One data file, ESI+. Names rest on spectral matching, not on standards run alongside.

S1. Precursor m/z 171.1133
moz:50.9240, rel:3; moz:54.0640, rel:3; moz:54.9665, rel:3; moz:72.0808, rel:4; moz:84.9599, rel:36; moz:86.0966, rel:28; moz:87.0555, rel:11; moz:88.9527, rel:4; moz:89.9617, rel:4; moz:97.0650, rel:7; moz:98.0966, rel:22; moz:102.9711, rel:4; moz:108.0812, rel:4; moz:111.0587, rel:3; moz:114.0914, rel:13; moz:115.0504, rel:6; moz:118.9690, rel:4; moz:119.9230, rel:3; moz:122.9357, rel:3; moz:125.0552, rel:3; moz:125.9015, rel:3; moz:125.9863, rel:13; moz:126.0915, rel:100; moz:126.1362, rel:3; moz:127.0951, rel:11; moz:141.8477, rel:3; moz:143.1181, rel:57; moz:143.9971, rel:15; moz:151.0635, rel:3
C8H15N2O2+; most likely C8H14N2O2 as [M+H]+. No structure assigned. (p = 0.95). Observed at 229 s.
Ranked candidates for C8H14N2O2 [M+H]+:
- 0.13 5,5-diethyl-1,3-diazinane-4,6-dione, CCC1(CC)C(=O)NCNC1=O
- 0.06 3,3-diethylpiperazine-2,5-dione, CCC1(CC)NC(=O)CNC1=O
- 0.04 3-(2-methylpropyl)piperazine-2,5-dione, CC(C)CC1NC(=O)CNC1=O
- 0.04 3,3-diethylpiperazine-2,6-dione, CCC1(CC)NCC(=O)NC1=O
- 0.73 none of these
Peak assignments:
- 72.0808 C4H10N+
- 86.0966 C5H12N+
- 87.0555 C3H7N2O+
- 97.0650 C6H9O+
- 98.0966 C6H12N+
- 108.0812 C7H10N+
- 114.0914 C6H12NO+
- 115.0504 C4H7N2O2+
- 126.0915 C7H12NO+
- 143.1181 C7H15N2O+

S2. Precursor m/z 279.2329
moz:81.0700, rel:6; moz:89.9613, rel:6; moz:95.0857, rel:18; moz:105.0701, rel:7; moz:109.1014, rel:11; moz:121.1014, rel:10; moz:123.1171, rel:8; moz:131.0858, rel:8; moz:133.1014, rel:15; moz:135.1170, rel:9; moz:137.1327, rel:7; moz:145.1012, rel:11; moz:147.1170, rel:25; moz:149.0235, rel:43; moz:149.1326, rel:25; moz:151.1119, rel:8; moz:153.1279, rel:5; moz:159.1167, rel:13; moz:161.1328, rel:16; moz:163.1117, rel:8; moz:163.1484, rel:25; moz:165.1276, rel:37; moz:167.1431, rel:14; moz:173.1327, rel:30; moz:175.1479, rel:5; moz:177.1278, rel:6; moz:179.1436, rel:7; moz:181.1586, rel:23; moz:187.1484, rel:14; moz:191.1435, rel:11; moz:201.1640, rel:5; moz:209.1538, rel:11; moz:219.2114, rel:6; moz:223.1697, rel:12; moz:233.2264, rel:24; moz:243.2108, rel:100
Composition C18H31O2+; not identified further. (p = 1.00). Observed at 1139 s.
Peak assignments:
- 81.0700 C6H9+
- 95.0857 C7H11+
- 105.0701 C8H9+
- 109.1014 C8H13+
- 121.1014 C9H13+
- 123.1171 C9H15+
- 131.0858 C10H11+
- 133.1014 C10H13+
- 135.1170 C10H15+
- 137.1327 C10H17+
- 145.1012 C11H13+
- 147.1170 C11H15+
- 149.1326 C11H17+
- 151.1119 C10H15O+
- 153.1279 C10H17O+
- 161.1328 C12H17+
- 163.1117 C11H15O+
- 163.1484 C12H19+
- 165.1276 C11H17O+
- 167.1431 C11H19O+
- 175.1479 C13H19+
- 177.1278 C12H17O+
- 179.1436 C12H19O+
- 181.1586 C12H21O+
- 191.1435 C13H19O+
- 201.1640 C15H21+
- 209.1538 C13H21O2+
- 219.2114 C16H27+
- 223.1697 C14H23O2+
- 233.2264 C17H29+
- 243.2108 C18H27+

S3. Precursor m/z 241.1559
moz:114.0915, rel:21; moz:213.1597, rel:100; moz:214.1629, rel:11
Best ion formula, uncertain: C12H21N2O3+. (p = 0.68). Observed at 522 s.
Peak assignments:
- 114.0915 C6H12NO+
- 213.1597 C11H21N2O2+

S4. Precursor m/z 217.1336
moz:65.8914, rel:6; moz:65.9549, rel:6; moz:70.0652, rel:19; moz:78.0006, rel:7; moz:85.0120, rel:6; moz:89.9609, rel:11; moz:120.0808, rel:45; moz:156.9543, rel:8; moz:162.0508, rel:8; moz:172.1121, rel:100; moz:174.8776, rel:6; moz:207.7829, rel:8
Composition C13H17N2O+; not identified further. May be an in-source fragment. (p = 0.97). Observed at 487 s.
Peak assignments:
- 70.0652 C4H8N+
- 120.0808 C8H10N+
- 172.1121 C12H14N+

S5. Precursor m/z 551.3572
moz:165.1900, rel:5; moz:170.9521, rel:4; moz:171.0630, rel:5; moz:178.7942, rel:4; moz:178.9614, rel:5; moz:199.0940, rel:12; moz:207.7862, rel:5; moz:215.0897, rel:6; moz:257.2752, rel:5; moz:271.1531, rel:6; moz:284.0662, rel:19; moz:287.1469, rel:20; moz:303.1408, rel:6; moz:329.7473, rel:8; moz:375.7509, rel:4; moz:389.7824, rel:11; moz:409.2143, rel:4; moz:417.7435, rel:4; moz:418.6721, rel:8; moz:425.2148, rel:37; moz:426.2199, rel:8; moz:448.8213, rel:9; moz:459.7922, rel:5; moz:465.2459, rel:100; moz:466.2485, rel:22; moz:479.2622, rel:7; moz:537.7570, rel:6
C29H52NaO8+; most likely C29H52O8 as [M+Na]+. No structure assigned. Likely class: Benzene and substituted derivatives. (p = 0.94). Observed at 1518 s.
Ranked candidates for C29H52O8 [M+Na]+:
- 0.30 CCCCCCC(C)(C)c1ccc(OCCOCCOCCOCCOCCOCCOCCO)cc1
- 0.06 CCC(C)(C)CC(C)(C)c1ccc(OCCOCCOCCOCCOCCOCCOCCO)cc1 (in silico)
- 0.64 none of these
Peak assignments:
- 171.0630 C6H12NaO4+
- 199.0940 C8H16NaO4+
- 215.0897 C8H16NaO5+
- 271.1531 C12H24NaO5+
- 287.1469 C12H24NaO6+
- 303.1408 C12H24NaO7+
- 425.2148 C20H34NaO8+
- 465.2459 C23H38NaO8+
- 479.2622 C24H40NaO8+

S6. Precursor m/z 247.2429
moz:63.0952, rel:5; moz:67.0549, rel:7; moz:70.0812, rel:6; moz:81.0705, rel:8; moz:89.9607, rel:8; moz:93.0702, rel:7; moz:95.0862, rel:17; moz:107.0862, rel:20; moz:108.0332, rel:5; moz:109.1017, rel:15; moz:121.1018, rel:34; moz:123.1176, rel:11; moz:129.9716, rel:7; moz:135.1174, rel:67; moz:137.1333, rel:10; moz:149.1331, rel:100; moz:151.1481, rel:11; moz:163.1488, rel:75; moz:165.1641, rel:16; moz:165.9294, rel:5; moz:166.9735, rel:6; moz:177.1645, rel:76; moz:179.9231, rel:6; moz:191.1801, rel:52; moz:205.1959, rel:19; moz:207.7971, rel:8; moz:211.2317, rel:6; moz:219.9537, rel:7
Composition C18H31+; not identified further. May be an in-source fragment. (p = 1.00). Observed at 1792 s.
Peak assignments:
- 67.0549 C5H7+
- 81.0705 C6H9+
- 93.0702 C7H9+
- 95.0862 C7H11+
- 107.0862 C8H11+
- 109.1017 C8H13+
- 121.1018 C9H13+
- 123.1176 C9H15+
- 135.1174 C10H15+
- 137.1333 C10H17+
- 149.1331 C11H17+
- 151.1481 C11H19+
- 163.1488 C12H19+
- 165.1641 C12H21+
- 177.1645 C13H21+
- 191.1801 C14H23+
- 205.1959 C15H25+

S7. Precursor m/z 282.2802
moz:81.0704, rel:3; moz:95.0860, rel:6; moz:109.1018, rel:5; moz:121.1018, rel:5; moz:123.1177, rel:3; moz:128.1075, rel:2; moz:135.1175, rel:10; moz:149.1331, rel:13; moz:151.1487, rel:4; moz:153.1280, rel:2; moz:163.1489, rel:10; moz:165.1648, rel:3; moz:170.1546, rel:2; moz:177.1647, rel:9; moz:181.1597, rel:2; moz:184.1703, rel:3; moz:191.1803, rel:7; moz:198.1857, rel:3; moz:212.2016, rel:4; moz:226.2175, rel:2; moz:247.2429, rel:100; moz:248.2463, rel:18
Composition C18H36NO+; not identified further. Likely class: Fatty Acyls. (p = 1.00). Observed at 1791 s.
Peak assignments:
- 95.0860 C7H11+
- 109.1018 C8H13+
- 121.1018 C9H13+
- 135.1175 C10H15+
- 149.1331 C11H17+
- 151.1487 C11H19+
- 247.2429 C18H31+

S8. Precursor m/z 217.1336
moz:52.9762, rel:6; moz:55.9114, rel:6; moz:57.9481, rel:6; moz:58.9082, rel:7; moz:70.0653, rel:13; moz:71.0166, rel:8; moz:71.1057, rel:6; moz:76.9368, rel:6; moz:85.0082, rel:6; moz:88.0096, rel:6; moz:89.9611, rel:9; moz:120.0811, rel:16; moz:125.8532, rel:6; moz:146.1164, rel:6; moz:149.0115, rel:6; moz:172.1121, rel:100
Composition C13H17N2O+; not identified further. May be an in-source fragment. (p = 0.97). Observed at 443 s.
Peak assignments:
- 70.0653 C4H8N+
- 120.0811 C8H10N+
- 172.1121 C12H14N+

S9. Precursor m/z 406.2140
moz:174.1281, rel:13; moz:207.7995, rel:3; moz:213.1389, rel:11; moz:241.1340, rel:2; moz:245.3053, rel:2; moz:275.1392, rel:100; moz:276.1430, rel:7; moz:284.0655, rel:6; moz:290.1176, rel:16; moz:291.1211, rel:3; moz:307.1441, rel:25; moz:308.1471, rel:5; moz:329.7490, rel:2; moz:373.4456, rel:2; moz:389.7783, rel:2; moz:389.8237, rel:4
C24H28N3O3+; most likely C24H27N3O3 as [M+H]+. No structure assigned. (p = 0.93). Observed at 877 s.
Ranked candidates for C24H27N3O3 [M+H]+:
- 0.16 CC(C)C(NC(=O)C1Cc2c([nH]c3ccccc23)C(Cc2ccccc2)N1)C(=O)O (in silico)
- 0.03 CC(C)C1NC(C(=O)NC(Cc2ccccc2)C(=O)O)Cc2c1[nH]c1ccccc21 (in silico)
- 0.81 none of these
Peak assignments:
- 174.1281 C12H16N+
- 213.1389 C14H17N2+
- 275.1392 C15H19N2O3+
- 290.1176 C19H16NO2+
- 307.1441 C19H19N2O2+

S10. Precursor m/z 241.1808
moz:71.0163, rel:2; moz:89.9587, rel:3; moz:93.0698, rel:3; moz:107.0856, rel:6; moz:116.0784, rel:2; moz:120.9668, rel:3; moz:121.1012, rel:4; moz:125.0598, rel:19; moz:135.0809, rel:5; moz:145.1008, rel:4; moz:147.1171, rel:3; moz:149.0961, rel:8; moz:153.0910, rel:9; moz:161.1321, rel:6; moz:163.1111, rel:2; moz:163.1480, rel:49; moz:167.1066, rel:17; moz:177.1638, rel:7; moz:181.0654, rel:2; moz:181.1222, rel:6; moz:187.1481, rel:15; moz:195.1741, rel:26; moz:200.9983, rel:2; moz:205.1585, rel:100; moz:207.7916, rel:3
Composition C14H25O3+; not identified further. (p = 1.00). Observed at 1309 s.
Peak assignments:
- 107.0856 C8H11+
- 125.0598 C7H9O2+
- 153.0910 C9H13O2+
- 161.1321 C12H17+
- 163.1480 C12H19+
- 167.1066 C10H15O2+
- 177.1638 C13H21+
- 181.1222 C11H17O2+
- 187.1481 C14H19+
- 195.1741 C13H23O+
- 205.1585 C14H21O+

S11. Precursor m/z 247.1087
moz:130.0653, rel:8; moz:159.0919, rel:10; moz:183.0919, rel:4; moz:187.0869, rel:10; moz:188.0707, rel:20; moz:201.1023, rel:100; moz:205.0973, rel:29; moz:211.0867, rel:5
C13H14N2O3, seen as [M+H]+. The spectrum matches N-Acetyltryptophan, CC(=O)NC(Cc1c[nH]c2ccccc12)C(=O)O (MSI level 2). Observed at 426 s.
Peak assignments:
- 130.0653 C9H8N+ indolylmethyl (quinolinium)
- 159.0919 C10H11N2+ tryptophan immonium
- 183.0919 C12H11N2+
- 187.0869 C11H11N2O+
- 188.0707 C11H10NO2+ (piece *C(Cc1c[nH]c2ccccc12)C(=O)O)
- 201.1023 C12H13N2O+
- 205.0973 C11H13N2O2+
- 211.0867 C13H11N2O+

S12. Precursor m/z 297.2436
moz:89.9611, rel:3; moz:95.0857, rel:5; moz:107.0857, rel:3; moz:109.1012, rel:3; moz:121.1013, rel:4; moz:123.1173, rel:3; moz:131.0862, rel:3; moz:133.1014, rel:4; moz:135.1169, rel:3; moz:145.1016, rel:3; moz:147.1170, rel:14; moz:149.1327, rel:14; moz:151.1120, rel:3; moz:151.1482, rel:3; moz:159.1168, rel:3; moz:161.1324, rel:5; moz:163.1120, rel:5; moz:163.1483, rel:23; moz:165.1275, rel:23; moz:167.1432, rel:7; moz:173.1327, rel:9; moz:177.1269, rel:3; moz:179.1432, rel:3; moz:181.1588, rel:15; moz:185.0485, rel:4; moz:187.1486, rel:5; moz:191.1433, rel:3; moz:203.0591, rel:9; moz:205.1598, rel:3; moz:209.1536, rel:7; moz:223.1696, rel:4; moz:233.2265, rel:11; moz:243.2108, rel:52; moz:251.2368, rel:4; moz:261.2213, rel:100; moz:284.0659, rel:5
Composition C18H33O3+; not identified further. (p = 1.00). Observed at 1138 s.
Peak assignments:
- 95.0857 C7H11+
- 121.1013 C9H13+
- 133.1014 C10H13+
- 147.1170 C11H15+
- 149.1327 C11H17+
- 161.1324 C12H17+
- 163.1120 C11H15O+
- 163.1483 C12H19+
- 165.1275 C11H17O+
- 167.1432 C11H19O+
- 181.1588 C12H21O+
- 209.1536 C13H21O2+
- 233.2265 C17H29+
- 243.2108 C18H27+
- 251.2368 C17H31O+
- 261.2213 C18H29O+

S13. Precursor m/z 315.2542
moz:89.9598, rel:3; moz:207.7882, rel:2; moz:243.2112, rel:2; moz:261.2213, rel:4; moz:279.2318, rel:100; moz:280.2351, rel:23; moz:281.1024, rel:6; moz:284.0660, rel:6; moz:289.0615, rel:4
C18H35O4+; most likely C18H34O4 as [M+H]+. No structure assigned. (p = 0.91). Observed at 1146 s.
Peak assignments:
- 261.2213 C18H29O+
- 279.2318 C18H31O2+

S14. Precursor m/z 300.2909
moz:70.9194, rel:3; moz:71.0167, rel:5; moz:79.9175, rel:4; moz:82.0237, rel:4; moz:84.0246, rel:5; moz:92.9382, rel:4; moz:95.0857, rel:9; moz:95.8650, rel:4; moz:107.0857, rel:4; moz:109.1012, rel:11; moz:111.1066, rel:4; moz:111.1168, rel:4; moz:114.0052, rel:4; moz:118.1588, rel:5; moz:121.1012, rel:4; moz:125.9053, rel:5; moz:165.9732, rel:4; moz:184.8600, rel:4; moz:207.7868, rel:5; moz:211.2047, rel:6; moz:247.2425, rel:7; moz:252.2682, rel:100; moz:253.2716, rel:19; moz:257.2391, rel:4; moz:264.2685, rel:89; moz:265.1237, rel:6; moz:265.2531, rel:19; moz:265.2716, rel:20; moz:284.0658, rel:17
C18H38NO2+; most likely C18H37NO2 as [M+H]+. No structure assigned. (p = 0.96). Observed at 1230 s.
Peak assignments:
- 95.0857 C7H11+
- 107.0857 C8H11+
- 109.1012 C8H13+
- 121.1012 C9H13+
- 247.2425 C18H31+
- 252.2682 C17H34N+
- 264.2685 C18H34N+
- 265.2531 C18H33O+

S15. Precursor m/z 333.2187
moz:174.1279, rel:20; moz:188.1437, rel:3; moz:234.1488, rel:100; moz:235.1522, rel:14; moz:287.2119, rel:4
C19H29N2O3+; most likely C19H28N2O3 as [M+H]+. No structure assigned. Likely class: Carboxylic acids and derivatives. (p = 0.95). Observed at 974 s.
Ranked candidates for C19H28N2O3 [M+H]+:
- 0.13 CC(C)CC(NC(Cc1ccccc1)C(=O)N1CCCC1)C(=O)O (in silico)
- 0.87 none of these
Peak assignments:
- 174.1279 C12H16N+
- 234.1488 C14H20NO2+

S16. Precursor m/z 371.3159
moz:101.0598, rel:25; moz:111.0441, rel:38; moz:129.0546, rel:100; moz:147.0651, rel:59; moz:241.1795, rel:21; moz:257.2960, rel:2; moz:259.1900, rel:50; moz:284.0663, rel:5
Tentative: Di(2-ethylhexyl) adipate (C22H42O4, [M+H]+), C(CCC(=O)OCC(CC)CCCC)CC(=O)OCC(CC)CCCC, or a close isomer. Observed at 2066 s.
Peak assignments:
- 101.0598 C5H9O2+
- 111.0441 C6H7O2+
- 129.0546 C6H9O3+
- 147.0651 C6H11O4+
- 241.1795 C14H25O3+
- 259.1900 C14H27O4+

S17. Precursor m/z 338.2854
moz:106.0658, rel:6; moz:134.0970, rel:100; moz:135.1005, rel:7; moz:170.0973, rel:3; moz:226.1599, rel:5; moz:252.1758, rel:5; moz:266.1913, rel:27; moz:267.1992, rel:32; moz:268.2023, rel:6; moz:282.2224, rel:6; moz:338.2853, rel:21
Composition C24H36N+; not identified further. (p = 1.00). Observed at 2041 s.
Peak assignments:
- 106.0658 C7H8N+
- 134.0970 C9H12N+
- 226.1599 C16H20N+
- 252.1758 C18H22N+
- 266.1913 C19H24N+
- 267.1992 C19H25N+•
- 282.2224 C20H28N+
- 338.2853 C24H36N+ precursor

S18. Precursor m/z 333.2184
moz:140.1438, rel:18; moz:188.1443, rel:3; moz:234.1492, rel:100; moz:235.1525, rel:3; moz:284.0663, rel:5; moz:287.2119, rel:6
C19H29N2O3+; most likely C19H28N2O3 as [M+H]+. No structure assigned. Likely class: Carboxylic acids and derivatives. (p = 0.99). Observed at 762 s.
Ranked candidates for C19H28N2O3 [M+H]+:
- 0.13 CC(C)CC(NC(Cc1ccccc1)C(=O)O)C(=O)N1CCCC1 (in silico)
- 0.87 none of these
Peak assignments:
- 140.1438 C9H18N+
- 234.1492 C14H20NO2+
- 287.2119 C18H27N2O+

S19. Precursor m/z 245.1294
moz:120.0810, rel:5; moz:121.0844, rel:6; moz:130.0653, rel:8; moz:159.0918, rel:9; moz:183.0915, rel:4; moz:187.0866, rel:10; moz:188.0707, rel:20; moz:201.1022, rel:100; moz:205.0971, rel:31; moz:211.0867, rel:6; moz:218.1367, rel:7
Composition C14H17N2O2+; not identified further. (p = 0.99). Observed at 465 s.
Peak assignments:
- 120.0810 C8H10N+
- 130.0653 C9H8N+
- 159.0918 C10H11N2+
- 187.0866 C11H11N2O+
- 188.0707 C11H10NO2+
- 201.1022 C12H13N2O+
- 205.0971 C11H13N2O2+
- 211.0867 C13H11N2O+

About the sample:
Study organism: Actinobacteria
Study: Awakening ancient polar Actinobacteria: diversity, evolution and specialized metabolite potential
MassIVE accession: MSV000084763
